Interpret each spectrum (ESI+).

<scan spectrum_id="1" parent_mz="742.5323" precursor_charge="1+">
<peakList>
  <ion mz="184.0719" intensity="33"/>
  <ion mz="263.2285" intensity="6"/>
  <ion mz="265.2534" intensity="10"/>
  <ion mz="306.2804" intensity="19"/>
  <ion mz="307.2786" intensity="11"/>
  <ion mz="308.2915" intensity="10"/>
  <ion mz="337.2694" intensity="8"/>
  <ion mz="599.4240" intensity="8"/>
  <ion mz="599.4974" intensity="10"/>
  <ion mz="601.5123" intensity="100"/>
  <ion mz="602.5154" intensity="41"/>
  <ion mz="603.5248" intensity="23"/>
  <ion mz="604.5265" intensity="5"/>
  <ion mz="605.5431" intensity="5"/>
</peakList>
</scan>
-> Ion formula C41H77NO8P+; adduct and structure open. Class: Glycerophospholipids. Confidence 0.99. tR 9.7 min.
Annotated peaks: 184.0719: C9H12O4+•; 265.2534: C18H33O+; 306.2804: C20H36NO+

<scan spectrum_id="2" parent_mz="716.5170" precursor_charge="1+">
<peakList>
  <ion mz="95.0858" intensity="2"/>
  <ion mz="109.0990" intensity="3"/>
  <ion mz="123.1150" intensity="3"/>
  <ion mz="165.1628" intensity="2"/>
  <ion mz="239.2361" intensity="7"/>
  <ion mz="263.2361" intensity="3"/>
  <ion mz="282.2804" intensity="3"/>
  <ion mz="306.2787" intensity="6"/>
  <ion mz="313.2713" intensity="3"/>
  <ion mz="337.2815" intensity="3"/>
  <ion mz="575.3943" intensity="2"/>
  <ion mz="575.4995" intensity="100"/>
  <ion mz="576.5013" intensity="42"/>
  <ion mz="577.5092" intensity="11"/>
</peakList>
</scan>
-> Ion formula C39H75NO8P+; adduct and structure open. Class: Glycerophospholipids. Confidence 1.00. tR 9.5 min.
Annotated peaks: 239.2361: C16H31O+; 306.2787: C20H36NO+; 575.4995: C37H67O4+

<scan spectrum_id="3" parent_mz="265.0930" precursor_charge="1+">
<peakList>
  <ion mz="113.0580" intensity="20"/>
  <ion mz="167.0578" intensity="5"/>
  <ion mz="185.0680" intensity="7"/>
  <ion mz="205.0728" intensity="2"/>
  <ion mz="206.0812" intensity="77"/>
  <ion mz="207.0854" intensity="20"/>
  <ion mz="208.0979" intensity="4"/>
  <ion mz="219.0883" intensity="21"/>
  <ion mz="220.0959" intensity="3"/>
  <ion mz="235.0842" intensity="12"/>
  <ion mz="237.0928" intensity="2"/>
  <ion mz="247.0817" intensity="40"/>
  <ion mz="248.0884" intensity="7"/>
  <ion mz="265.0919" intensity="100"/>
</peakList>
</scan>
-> Formula only (level 4): C11H12N4O4, [M+H]+. tR 3.9 min.
Annotated peaks: 219.0883: C10H11N4O2+ (loss of CH2O2); 247.0817: C11H11N4O3+ (loss of H2O); 265.0919: precursor

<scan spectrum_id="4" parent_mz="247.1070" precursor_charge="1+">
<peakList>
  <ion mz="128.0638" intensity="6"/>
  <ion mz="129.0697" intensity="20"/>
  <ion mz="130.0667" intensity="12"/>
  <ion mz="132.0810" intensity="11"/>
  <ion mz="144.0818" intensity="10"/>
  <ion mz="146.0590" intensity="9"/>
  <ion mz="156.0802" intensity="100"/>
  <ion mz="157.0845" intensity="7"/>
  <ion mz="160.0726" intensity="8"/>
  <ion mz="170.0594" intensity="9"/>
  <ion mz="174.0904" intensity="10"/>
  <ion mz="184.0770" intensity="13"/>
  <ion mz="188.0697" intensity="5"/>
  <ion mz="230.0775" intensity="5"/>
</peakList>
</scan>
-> Ion C13H15N2O3+, likely [M+H]+ of C13H14N2O3; structure open. Confidence 0.99. tR 1.4 min.
Annotated peaks: 129.0697: C10H9+; 132.0810: C9H10N+; 146.0590: C9H8NO+; 156.0802: C11H10N+ (loss of C2H5NO3); 170.0594: C11H8NO+ (loss of C2H7NO2); 174.0904: C11H12NO+ (loss of C2H3NO2); 188.0697: C11H10NO2+ (loss of C2H5NO)
Chance of each structure for C13H14N2O3 [M+H]+: O=C(O)C1Cc2c([nH]c3ccccc23)C(CO)N1: 0.38; 3-(2-acetyl-1H-indol-3-yl)-2-aminopropanoic acid, CC(=O)c1[nH]c2ccccc2c1CC(N)C(=O)O: 0.04; 3-(3-acetylindol-3-yl)-2-aminopropanoic acid, CC(=O)C1(CC(N)C(=O)O)C=Nc2ccccc21: 0.03; none of these: 0.55

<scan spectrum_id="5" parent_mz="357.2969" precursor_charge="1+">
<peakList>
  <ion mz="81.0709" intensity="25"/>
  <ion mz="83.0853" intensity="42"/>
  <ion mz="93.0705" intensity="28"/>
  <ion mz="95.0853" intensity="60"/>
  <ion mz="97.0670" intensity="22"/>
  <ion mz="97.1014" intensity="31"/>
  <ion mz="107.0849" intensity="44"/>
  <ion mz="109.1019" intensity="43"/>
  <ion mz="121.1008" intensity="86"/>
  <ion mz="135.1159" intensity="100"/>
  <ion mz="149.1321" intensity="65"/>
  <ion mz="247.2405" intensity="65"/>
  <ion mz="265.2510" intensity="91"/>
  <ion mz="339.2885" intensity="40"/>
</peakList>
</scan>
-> Ion C21H41O4+, likely [M+H]+ of C21H40O4; structure open. Class: Glycerolipids. Confidence 0.98. tR 8.6 min.
Annotated peaks: 83.0853: C6H11+; 93.0705: C7H9+; 95.0853: C7H11+; 97.1014: C7H13+; 107.0849: C8H11+; 109.1019: C8H13+; 121.1008: C9H13+; 135.1159: C10H15+; 149.1321: C11H17+; 247.2405: C18H31+; 265.2510: C18H33O+ (loss of C3H8O3); 339.2885: C21H39O3+ (loss of H2O)

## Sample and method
Source given for the study: food metagenome
Instrument: maXis
Preparation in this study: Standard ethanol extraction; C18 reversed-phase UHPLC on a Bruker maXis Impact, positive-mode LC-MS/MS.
Extract: ethanol
Method: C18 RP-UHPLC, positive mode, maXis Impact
Material: sumac
Project: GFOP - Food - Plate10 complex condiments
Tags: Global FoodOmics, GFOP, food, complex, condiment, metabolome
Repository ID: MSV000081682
